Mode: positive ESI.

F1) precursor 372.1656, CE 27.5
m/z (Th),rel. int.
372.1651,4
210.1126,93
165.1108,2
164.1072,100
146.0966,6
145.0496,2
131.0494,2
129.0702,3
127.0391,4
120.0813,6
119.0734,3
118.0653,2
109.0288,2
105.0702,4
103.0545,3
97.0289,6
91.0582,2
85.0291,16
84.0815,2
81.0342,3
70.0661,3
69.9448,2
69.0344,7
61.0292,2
Likely formula C17H25NO8 ([M+H]+, ion C17H26NO8+). Likely class: Carboxylic acids and derivatives. Estimated probability 0.99.
Assigned peaks: 69.0344 C4H5O+ | 85.0291 C4H5O2+ | 97.0289 C5H5O2+ | 105.0702 C8H9+ | 120.0813 C8H10N+ | 146.0966 C10H12N+ | 164.1072 C10H14NO+ | 210.1126 C11H16NO3+ | 372.1651 precursor
Chance of each structure for C17H25NO8 [M+H]+: O=C(O)C(Cc1ccccc1)NCCOC1OC(CO)C(O)C(O)C1O (in silico) 21% | something else 79%

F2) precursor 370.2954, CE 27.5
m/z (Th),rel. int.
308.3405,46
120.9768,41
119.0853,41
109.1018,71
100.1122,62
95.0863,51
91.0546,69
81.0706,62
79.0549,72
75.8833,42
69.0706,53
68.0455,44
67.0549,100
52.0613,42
Ion formula C21H40NO4+; adduct and structure open. Estimated probability 0.96.
Assigned peaks: 67.0549 C5H7+ | 69.0706 C5H9+ | 79.0549 C6H7+ | 81.0706 C6H9+ | 91.0546 C7H7+ | 95.0863 C7H11+ | 100.1122 C6H14N+ | 109.1018 C8H13+ | 119.0853 C9H11+

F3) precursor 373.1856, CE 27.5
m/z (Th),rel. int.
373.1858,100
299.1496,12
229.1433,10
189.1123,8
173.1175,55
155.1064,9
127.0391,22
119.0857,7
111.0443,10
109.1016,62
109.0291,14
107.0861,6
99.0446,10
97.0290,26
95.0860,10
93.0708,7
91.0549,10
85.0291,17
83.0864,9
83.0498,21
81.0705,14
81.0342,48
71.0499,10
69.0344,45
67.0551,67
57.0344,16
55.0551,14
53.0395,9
Ion formula C18H29O8+; adduct and structure open. Estimated probability 0.96.
Assigned peaks: 53.0395 C4H5+ | 55.0551 C4H7+ | 57.0344 C3H5O+ | 67.0551 C5H7+ | 69.0344 C4H5O+ | 71.0499 C4H7O+ | 81.0342 C5H5O+ | 81.0705 C6H9+ | 83.0498 C5H7O+ | 83.0864 C6H11+ | 85.0291 C4H5O2+ | 91.0549 C7H7+ | 93.0708 C7H9+ | 95.0860 C7H11+ | 97.0290 C5H5O2+ | 99.0446 C5H7O2+ | 107.0861 C8H11+ | 109.0291 C6H5O2+ | 109.1016 C8H13+ | 111.0443 C6H7O2+ | 119.0857 C9H11+ | 127.0391 C6H7O3+ | 155.1064 C9H15O2+ | 173.1175 C9H17O3+ | 189.1123 C9H17O4+ | 229.1433 C12H21O4+ | 299.1496 C15H23O6+ loss of C3H6O2 | 373.1858 precursor

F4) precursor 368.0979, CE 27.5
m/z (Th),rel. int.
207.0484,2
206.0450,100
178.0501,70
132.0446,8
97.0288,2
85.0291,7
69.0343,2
Ion formula C16H18NO9+; adduct and structure open. Estimated probability 1.00.
Assigned peaks: 85.0291 C4H5O2+ | 132.0446 C8H6NO+ | 178.0501 C9H8NO3+ | 206.0450 C10H8NO4+

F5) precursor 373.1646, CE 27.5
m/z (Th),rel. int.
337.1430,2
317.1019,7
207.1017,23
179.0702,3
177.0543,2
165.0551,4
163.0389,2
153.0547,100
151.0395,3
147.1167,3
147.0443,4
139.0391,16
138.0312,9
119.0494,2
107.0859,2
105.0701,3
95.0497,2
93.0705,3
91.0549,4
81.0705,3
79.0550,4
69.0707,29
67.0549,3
Ion formula C21H25O6+; adduct and structure open. Estimated probability 0.99.
Assigned peaks: 69.0707 C5H9+ | 79.0550 C6H7+ | 139.0391 C7H7O3+ | 153.0547 C8H9O3+ | 207.1017 C12H15O3+ | 317.1019 C17H17O6+ loss of C4H8

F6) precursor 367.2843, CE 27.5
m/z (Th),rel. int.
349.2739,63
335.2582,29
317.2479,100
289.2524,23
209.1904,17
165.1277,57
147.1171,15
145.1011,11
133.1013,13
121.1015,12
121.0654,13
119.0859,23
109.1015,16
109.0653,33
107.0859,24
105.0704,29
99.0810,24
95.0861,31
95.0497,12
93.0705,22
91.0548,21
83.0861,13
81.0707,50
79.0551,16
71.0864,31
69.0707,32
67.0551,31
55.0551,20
Likely formula C22H38O4 ([M+H]+, ion C22H39O4+). Estimated probability 0.78.
Assigned peaks: 55.0551 C4H7+ | 67.0551 C5H7+ | 69.0707 C5H9+ | 71.0864 C5H11+ | 79.0551 C6H7+ | 81.0707 C6H9+ | 83.0861 C6H11+ | 91.0548 C7H7+ | 93.0705 C7H9+ | 95.0497 C6H7O+ | 95.0861 C7H11+ | 99.0810 C6H11O+ | 105.0704 C8H9+ | 107.0859 C8H11+ | 109.0653 C7H9O+ | 109.1015 C8H13+ | 119.0859 C9H11+ | 121.0654 C8H9O+ | 121.1015 C9H13+ | 133.1013 C10H13+ | 145.1011 C11H13+ | 147.1171 C11H15+ | 165.1277 C11H17O+ | 209.1904 C14H25O+ | 289.2524 C20H33O+ loss of C2H6O3 | 317.2479 C21H33O2+ loss of CH6O2 | 335.2582 C21H35O3+ loss of CH4O | 349.2739 C22H37O3+ loss of H2O

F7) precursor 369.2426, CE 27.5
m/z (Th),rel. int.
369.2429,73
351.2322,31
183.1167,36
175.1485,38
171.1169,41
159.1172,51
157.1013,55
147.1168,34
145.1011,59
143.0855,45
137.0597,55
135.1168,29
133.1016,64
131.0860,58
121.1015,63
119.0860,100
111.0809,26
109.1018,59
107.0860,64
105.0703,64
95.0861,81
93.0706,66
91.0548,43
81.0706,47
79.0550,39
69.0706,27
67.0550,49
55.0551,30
Ion formula C24H33O3+; adduct and structure open. Estimated probability 1.00.
Assigned peaks: 55.0551 C4H7+ | 67.0550 C5H7+ | 69.0706 C5H9+ | 79.0550 C6H7+ | 81.0706 C6H9+ | 91.0548 C7H7+ | 93.0706 C7H9+ | 95.0861 C7H11+ | 105.0703 C8H9+ | 107.0860 C8H11+ | 109.1018 C8H13+ | 111.0809 C7H11O+ | 119.0860 C9H11+ | 121.1015 C9H13+ | 131.0860 C10H11+ | 133.1016 C10H13+ | 135.1168 C10H15+ | 137.0597 C8H9O2+ | 143.0855 C11H11+ | 145.1011 C11H13+ | 147.1168 C11H15+ | 157.1013 C12H13+ | 159.1172 C12H15+ | 171.1169 C13H15+ | 175.1485 C13H19+ | 183.1167 C14H15+ | 351.2322 C24H31O2+ loss of H2O | 369.2429 precursor

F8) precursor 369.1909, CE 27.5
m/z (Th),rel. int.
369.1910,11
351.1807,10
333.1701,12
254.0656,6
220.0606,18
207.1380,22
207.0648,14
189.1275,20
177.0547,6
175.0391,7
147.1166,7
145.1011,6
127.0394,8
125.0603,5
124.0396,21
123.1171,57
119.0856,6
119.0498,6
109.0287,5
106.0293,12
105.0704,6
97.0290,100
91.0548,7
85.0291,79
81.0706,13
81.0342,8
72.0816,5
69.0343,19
Ion formula C19H29O7+; adduct and structure open. Estimated probability 0.99.
Assigned peaks: 69.0343 C4H5O+ | 81.0342 C5H5O+ | 81.0706 C6H9+ | 85.0291 C4H5O2+ | 91.0548 C7H7+ | 97.0290 C5H5O2+ | 105.0704 C8H9+ | 109.0287 C6H5O2+ | 119.0498 C8H7O+ | 119.0856 C9H11+ | 123.1171 C9H15+ | 125.0603 C7H9O2+ | 127.0394 C6H7O3+ | 145.1011 C11H13+ | 147.1166 C11H15+ | 175.0391 C10H7O3+ | 177.0547 C10H9O3+ | 189.1275 C13H17O+ | 207.0648 C11H11O4+ | 207.1380 C13H19O2+ | 333.1701 C19H25O5+ loss of 2 H2O | 351.1807 C19H27O6+ loss of H2O | 369.1910 precursor

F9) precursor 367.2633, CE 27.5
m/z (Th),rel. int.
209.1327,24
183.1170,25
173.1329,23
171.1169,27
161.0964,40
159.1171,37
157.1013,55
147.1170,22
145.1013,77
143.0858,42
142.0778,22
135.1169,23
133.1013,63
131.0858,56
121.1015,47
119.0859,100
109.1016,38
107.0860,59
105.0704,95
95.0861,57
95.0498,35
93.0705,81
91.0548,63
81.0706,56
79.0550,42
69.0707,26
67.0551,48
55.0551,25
Ion formula C25H35O2+; adduct and structure open. Likely class: Prenol lipids. Estimated probability 0.99.
Assigned peaks: 55.0551 C4H7+ | 67.0551 C5H7+ | 69.0707 C5H9+ | 79.0550 C6H7+ | 81.0706 C6H9+ | 91.0548 C7H7+ | 93.0705 C7H9+ | 95.0498 C6H7O+ | 95.0861 C7H11+ | 105.0704 C8H9+ | 107.0860 C8H11+ | 109.1016 C8H13+ | 119.0859 C9H11+ | 121.1015 C9H13+ | 131.0858 C10H11+ | 133.1013 C10H13+ | 135.1169 C10H15+ | 142.0778 C11H10+• | 143.0858 C11H11+ | 145.1013 C11H13+ | 147.1170 C11H15+ | 157.1013 C12H13+ | 159.1171 C12H15+ | 161.0964 C11H13O+ | 171.1169 C13H15+ | 173.1329 C13H17+ | 183.1170 C14H15+ | 209.1327 C16H17+

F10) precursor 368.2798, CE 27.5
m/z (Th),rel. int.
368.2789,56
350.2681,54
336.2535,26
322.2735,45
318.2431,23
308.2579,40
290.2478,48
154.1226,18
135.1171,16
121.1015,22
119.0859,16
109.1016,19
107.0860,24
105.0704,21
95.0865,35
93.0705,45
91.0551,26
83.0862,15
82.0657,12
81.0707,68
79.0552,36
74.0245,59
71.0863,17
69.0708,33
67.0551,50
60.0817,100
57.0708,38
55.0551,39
Ion formula C21H38NO4+; adduct and structure open. Estimated probability 1.00.
Assigned peaks: 55.0551 C4H7+ | 57.0708 C4H9+ | 60.0817 C3H10N+ | 67.0551 C5H7+ | 69.0708 C5H9+ | 71.0863 C5H11+ | 74.0245 C2H4NO2+ | 79.0552 C6H7+ | 81.0707 C6H9+ | 82.0657 C5H8N+ | 83.0862 C6H11+ | 91.0551 C7H7+ | 93.0705 C7H9+ | 95.0865 C7H11+ | 105.0704 C8H9+ | 107.0860 C8H11+ | 109.1016 C8H13+ | 119.0859 C9H11+ | 121.1015 C9H13+ | 135.1171 C10H15+ | 154.1226 C9H16NO+ | 290.2478 C19H32NO+ loss of C2H6O3 | 318.2431 C20H32NO2+ loss of CH6O2 | 336.2535 C20H34NO3+ loss of CH4O | 368.2789 precursor

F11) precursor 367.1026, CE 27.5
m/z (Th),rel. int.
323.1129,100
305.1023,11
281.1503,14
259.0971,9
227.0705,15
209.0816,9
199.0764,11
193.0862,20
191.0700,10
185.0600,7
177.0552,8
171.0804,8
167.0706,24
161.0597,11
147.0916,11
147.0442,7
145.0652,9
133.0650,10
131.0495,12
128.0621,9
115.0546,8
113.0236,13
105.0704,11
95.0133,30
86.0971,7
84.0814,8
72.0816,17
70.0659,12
Formula only (level 4): C17H18O9, [M+H]+.
Assigned peaks: 95.0133 C5H3O2+ | 105.0704 C8H9+ | 113.0236 C5H5O3+ | 115.0546 C9H7+ | 131.0495 C9H7O+ | 133.0650 C9H9O+ | 145.0652 C10H9O+ | 147.0442 C9H7O2+ | 161.0597 C10H9O2+ | 167.0706 C9H11O3+ | 171.0804 C12H11O+ | 177.0552 C10H9O3+ | 185.0600 C12H9O2+ | 191.0700 C11H11O3+ | 193.0862 C11H13O3+ | 199.0764 C13H11O2+ | 209.0816 C11H13O4+ | 227.0705 C14H11O3+ | 259.0971 C15H15O4+ | 305.1023 C16H17O6+ loss of CH2O3 | 323.1129 C16H19O7+ loss of CO2

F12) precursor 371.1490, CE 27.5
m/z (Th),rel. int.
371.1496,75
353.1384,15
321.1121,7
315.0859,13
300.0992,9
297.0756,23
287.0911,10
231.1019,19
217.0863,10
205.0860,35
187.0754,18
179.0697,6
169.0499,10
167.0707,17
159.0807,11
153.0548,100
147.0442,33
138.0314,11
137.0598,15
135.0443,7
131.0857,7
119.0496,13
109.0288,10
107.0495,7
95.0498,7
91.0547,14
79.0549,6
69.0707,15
Ion formula C21H23O6+; adduct and structure open. Estimated probability 0.99.
Assigned peaks: 69.0707 C5H9+ | 79.0549 C6H7+ | 91.0547 C7H7+ | 95.0498 C6H7O+ | 107.0495 C7H7O+ | 109.0288 C6H5O2+ | 119.0496 C8H7O+ | 131.0857 C10H11+ | 135.0443 C8H7O2+ | 137.0598 C8H9O2+ | 138.0314 C7H6O3+• | 147.0442 C9H7O2+ | 153.0548 C8H9O3+ | 159.0807 C11H11O+ | 167.0707 C9H11O3+ | 169.0499 C8H9O4+ | 187.0754 C12H11O2+ | 205.0860 C12H13O3+ | 217.0863 C13H13O3+ | 231.1019 C14H15O3+ | 321.1121 C20H17O4+ loss of CH6O2 | 353.1384 C21H21O5+ loss of H2O | 371.1496 precursor

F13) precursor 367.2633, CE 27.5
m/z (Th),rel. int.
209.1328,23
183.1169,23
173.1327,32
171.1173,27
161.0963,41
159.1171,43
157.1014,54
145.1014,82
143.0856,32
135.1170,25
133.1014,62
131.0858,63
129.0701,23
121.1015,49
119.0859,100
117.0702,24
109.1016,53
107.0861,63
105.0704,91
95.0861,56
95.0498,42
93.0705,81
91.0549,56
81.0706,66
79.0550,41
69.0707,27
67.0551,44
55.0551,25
Ion formula C25H35O2+; adduct and structure open. Likely class: Prenol lipids. Estimated probability 0.99.
Assigned peaks: 55.0551 C4H7+ | 67.0551 C5H7+ | 69.0707 C5H9+ | 79.0550 C6H7+ | 81.0706 C6H9+ | 91.0549 C7H7+ | 93.0705 C7H9+ | 95.0498 C6H7O+ | 95.0861 C7H11+ | 105.0704 C8H9+ | 107.0861 C8H11+ | 109.1016 C8H13+ | 117.0702 C9H9+ | 119.0859 C9H11+ | 121.1015 C9H13+ | 129.0701 C10H9+ | 131.0858 C10H11+ | 133.1014 C10H13+ | 135.1170 C10H15+ | 143.0856 C11H11+ | 145.1014 C11H13+ | 157.1014 C12H13+ | 159.1171 C12H15+ | 161.0963 C11H13O+ | 171.1173 C13H15+ | 173.1327 C13H17+ | 183.1169 C14H15+ | 209.1328 C16H17+
Chance of each structure: CC(C=O)=CC=CC=C(C)C=CC=C(C)C=CC1C(C)=CC(O)CC1(C)C as [M+H]+ 19% | CC(C=O)=CC=CC=C(C)C=CC=C(C)C=CC1(O)C(C)(C)CCCC1(C)O as [M+H-H2O]+ 8% | something else 73%

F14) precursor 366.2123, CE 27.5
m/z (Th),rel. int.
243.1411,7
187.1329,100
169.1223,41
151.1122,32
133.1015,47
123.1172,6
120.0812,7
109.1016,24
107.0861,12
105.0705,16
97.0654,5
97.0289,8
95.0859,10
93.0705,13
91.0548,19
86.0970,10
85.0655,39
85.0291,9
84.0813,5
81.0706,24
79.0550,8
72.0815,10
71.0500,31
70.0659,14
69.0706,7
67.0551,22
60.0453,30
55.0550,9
Ion formula C16H32NO8+; adduct and structure open. Estimated probability 1.00.
Assigned peaks: 55.0550 C4H7+ | 67.0551 C5H7+ | 69.0706 C5H9+ | 71.0500 C4H7O+ | 79.0550 C6H7+ | 81.0706 C6H9+ | 85.0291 C4H5O2+ | 85.0655 C5H9O+ | 91.0548 C7H7+ | 93.0705 C7H9+ | 95.0859 C7H11+ | 97.0289 C5H5O2+ | 97.0654 C6H9O+ | 105.0705 C8H9+ | 107.0861 C8H11+ | 109.1016 C8H13+ | 123.1172 C9H15+ | 133.1015 C10H13+ | 151.1122 C10H15O+ | 169.1223 C10H17O2+ | 187.1329 C10H19O3+

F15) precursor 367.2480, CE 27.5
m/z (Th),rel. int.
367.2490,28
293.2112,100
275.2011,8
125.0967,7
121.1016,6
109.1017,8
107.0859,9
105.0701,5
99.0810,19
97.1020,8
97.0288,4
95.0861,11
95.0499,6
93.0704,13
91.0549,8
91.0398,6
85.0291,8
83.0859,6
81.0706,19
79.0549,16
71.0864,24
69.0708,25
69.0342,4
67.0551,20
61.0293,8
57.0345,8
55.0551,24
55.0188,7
Ion formula C21H35O5+; adduct and structure open. Estimated probability 0.96.
Assigned peaks: 55.0188 C3H3O+ | 55.0551 C4H7+ | 57.0345 C3H5O+ | 61.0293 C2H5O2+ | 67.0551 C5H7+ | 69.0342 C4H5O+ | 69.0708 C5H9+ | 71.0864 C5H11+ | 79.0549 C6H7+ | 81.0706 C6H9+ | 83.0859 C6H11+ | 85.0291 C4H5O2+ | 91.0398 C3H7O3+ | 91.0549 C7H7+ | 93.0704 C7H9+ | 95.0499 C6H7O+ | 95.0861 C7H11+ | 97.0288 C5H5O2+ | 97.1020 C7H13+ | 99.0810 C6H11O+ | 105.0701 C8H9+ | 107.0859 C8H11+ | 109.1017 C8H13+ | 121.1016 C9H13+ | 125.0967 C8H13O+ | 275.2011 C18H27O2+ loss of C3H8O3 | 293.2112 C18H29O3+ loss of C3H6O2 | 367.2490 precursor

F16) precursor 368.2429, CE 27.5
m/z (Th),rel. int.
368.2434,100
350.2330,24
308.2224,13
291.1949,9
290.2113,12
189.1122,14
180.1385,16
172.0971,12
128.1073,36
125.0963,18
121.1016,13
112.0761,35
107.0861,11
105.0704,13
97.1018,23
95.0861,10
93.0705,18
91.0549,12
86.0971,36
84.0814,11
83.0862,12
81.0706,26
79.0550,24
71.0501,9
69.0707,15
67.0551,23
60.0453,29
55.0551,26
Ion formula C20H34NO5+; adduct and structure open. Estimated probability 0.98.
Assigned peaks: 55.0551 C4H7+ | 60.0453 C2H6NO+ | 67.0551 C5H7+ | 69.0707 C5H9+ | 71.0501 C4H7O+ | 79.0550 C6H7+ | 81.0706 C6H9+ | 83.0862 C6H11+ | 84.0814 C5H10N+ | 86.0971 C5H12N+ | 91.0549 C7H7+ | 93.0705 C7H9+ | 95.0861 C7H11+ | 97.1018 C7H13+ | 105.0704 C8H9+ | 107.0861 C8H11+ | 112.0761 C6H10NO+ | 121.1016 C9H13+ | 125.0963 C8H13O+ | 128.1073 C7H14NO+ | 172.0971 C8H14NO3+ | 180.1385 C11H18NO+ | 189.1122 C9H17O4+ | 290.2113 C18H28NO2+ loss of C2H6O3 | 308.2224 C18H30NO3+ loss of C2H4O2 | 350.2330 C20H32NO4+ loss of H2O | 368.2434 precursor

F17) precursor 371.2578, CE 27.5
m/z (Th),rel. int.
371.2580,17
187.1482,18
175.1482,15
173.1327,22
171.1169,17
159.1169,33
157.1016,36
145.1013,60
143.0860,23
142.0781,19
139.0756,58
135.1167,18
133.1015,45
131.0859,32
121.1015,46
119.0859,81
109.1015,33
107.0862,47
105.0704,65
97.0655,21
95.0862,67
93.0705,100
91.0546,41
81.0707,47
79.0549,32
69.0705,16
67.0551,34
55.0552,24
Ion formula C24H35O3+; adduct and structure open. Estimated probability 0.99.
Assigned peaks: 55.0552 C4H7+ | 67.0551 C5H7+ | 69.0705 C5H9+ | 79.0549 C6H7+ | 81.0707 C6H9+ | 91.0546 C7H7+ | 93.0705 C7H9+ | 95.0862 C7H11+ | 97.0655 C6H9O+ | 105.0704 C8H9+ | 107.0862 C8H11+ | 109.1015 C8H13+ | 119.0859 C9H11+ | 121.1015 C9H13+ | 131.0859 C10H11+ | 133.1015 C10H13+ | 135.1167 C10H15+ | 139.0756 C8H11O2+ | 142.0781 C11H10+• | 143.0860 C11H11+ | 145.1013 C11H13+ | 157.1016 C12H13+ | 159.1169 C12H15+ | 171.1169 C13H15+ | 173.1327 C13H17+ | 175.1482 C13H19+ | 187.1482 C14H19+ | 371.2580 precursor

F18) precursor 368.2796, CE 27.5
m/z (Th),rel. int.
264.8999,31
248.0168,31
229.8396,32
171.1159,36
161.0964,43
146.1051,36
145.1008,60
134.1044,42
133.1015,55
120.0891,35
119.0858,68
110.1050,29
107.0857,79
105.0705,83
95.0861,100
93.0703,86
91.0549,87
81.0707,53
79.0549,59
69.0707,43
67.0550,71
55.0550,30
Ion formula C21H38NO4+; adduct and structure open. Estimated probability 0.99.
Assigned peaks: 55.0550 C4H7+ | 67.0550 C5H7+ | 69.0707 C5H9+ | 79.0549 C6H7+ | 81.0707 C6H9+ | 91.0549 C7H7+ | 93.0703 C7H9+ | 95.0861 C7H11+ | 105.0705 C8H9+ | 107.0857 C8H11+ | 119.0858 C9H11+ | 133.1015 C10H13+ | 145.1008 C11H13+ | 161.0964 C11H13O+

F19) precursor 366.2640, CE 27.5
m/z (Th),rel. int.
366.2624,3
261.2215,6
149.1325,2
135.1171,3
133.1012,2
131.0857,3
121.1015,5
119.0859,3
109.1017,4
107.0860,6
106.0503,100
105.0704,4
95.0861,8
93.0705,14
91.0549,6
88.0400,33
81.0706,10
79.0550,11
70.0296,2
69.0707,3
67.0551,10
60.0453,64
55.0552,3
Likely formula C21H35NO4 ([M+H]+, ion C21H36NO4+). Likely class: Carboxylic acids and derivatives. Estimated probability 0.98.
Assigned peaks: 60.0453 C2H6NO+ | 67.0551 C5H7+ | 79.0550 C6H7+ | 81.0706 C6H9+ | 88.0400 C3H6NO2+ | 91.0549 C7H7+ | 93.0705 C7H9+ | 95.0861 C7H11+ | 106.0503 C3H8NO3+ | 107.0860 C8H11+ | 121.1015 C9H13+ | 261.2215 C18H29O+ | 366.2624 precursor

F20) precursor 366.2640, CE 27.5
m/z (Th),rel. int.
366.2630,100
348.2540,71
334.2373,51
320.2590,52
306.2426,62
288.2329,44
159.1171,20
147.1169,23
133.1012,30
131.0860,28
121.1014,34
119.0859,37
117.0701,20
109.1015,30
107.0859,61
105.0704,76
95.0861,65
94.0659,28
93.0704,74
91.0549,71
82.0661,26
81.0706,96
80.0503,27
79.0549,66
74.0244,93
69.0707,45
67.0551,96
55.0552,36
Ion formula C21H36NO4+; adduct and structure open. Estimated probability 1.00.
Assigned peaks: 55.0552 C4H7+ | 67.0551 C5H7+ | 69.0707 C5H9+ | 74.0244 C2H4NO2+ | 79.0549 C6H7+ | 80.0503 C5H6N+ | 81.0706 C6H9+ | 82.0661 C5H8N+ | 91.0549 C7H7+ | 93.0704 C7H9+ | 94.0659 C6H8N+ | 95.0861 C7H11+ | 105.0704 C8H9+ | 107.0859 C8H11+ | 109.1015 C8H13+ | 117.0701 C9H9+ | 119.0859 C9H11+ | 121.1014 C9H13+ | 131.0860 C10H11+ | 133.1012 C10H13+ | 147.1169 C11H15+ | 159.1171 C12H15+ | 288.2329 C19H30NO+ loss of C2H6O3 | 306.2426 C19H32NO2+ loss of C2H4O2 | 320.2590 C20H34NO2+ loss of CH2O2 | 348.2540 C21H34NO3+ loss of H2O | 366.2630 precursor

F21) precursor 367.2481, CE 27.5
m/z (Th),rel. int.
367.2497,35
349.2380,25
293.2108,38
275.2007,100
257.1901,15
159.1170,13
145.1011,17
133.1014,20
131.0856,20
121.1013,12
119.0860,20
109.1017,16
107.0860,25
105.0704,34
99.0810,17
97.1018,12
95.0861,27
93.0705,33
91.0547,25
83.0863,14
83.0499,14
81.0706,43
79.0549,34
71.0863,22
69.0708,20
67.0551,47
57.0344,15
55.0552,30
Ion formula C21H35O5+; adduct and structure open. Estimated probability 0.99.
Assigned peaks: 55.0552 C4H7+ | 57.0344 C3H5O+ | 67.0551 C5H7+ | 69.0708 C5H9+ | 71.0863 C5H11+ | 79.0549 C6H7+ | 81.0706 C6H9+ | 83.0499 C5H7O+ | 83.0863 C6H11+ | 91.0547 C7H7+ | 93.0705 C7H9+ | 95.0861 C7H11+ | 97.1018 C7H13+ | 99.0810 C6H11O+ | 105.0704 C8H9+ | 107.0860 C8H11+ | 109.1017 C8H13+ | 119.0860 C9H11+ | 121.1013 C9H13+ | 131.0856 C10H11+ | 133.1014 C10H13+ | 145.1011 C11H13+ | 159.1170 C12H15+ | 257.1901 C18H25O+ | 275.2007 C18H27O2+ loss of C3H8O3 | 349.2380 C21H33O4+ loss of H2O | 367.2497 precursor

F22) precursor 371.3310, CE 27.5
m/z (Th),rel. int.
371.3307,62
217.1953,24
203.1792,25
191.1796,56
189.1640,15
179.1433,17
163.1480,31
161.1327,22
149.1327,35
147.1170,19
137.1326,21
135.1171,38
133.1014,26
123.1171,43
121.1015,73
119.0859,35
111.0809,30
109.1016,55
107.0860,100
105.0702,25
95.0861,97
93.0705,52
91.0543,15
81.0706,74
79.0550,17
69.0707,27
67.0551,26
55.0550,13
Ion formula C26H43O+; adduct and structure open. Estimated probability 0.99.
Assigned peaks: 55.0550 C4H7+ | 67.0551 C5H7+ | 69.0707 C5H9+ | 79.0550 C6H7+ | 81.0706 C6H9+ | 91.0543 C7H7+ | 93.0705 C7H9+ | 95.0861 C7H11+ | 105.0702 C8H9+ | 107.0860 C8H11+ | 109.1016 C8H13+ | 111.0809 C7H11O+ | 119.0859 C9H11+ | 121.1015 C9H13+ | 123.1171 C9H15+ | 133.1014 C10H13+ | 135.1171 C10H15+ | 137.1326 C10H17+ | 147.1170 C11H15+ | 149.1327 C11H17+ | 161.1327 C12H17+ | 163.1480 C12H19+ | 179.1433 C12H19O+ | 189.1640 C14H21+ | 191.1796 C14H23+ | 203.1792 C15H23+ | 217.1953 C16H25+ | 371.3307 precursor

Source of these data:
Organism listed for the study: Pterocarpus macrocarpus
Acquired on: Q Exactive
Data set: Reference metabolome of Pterocarpus macrocarpus, several tissues, redundant spectra removed
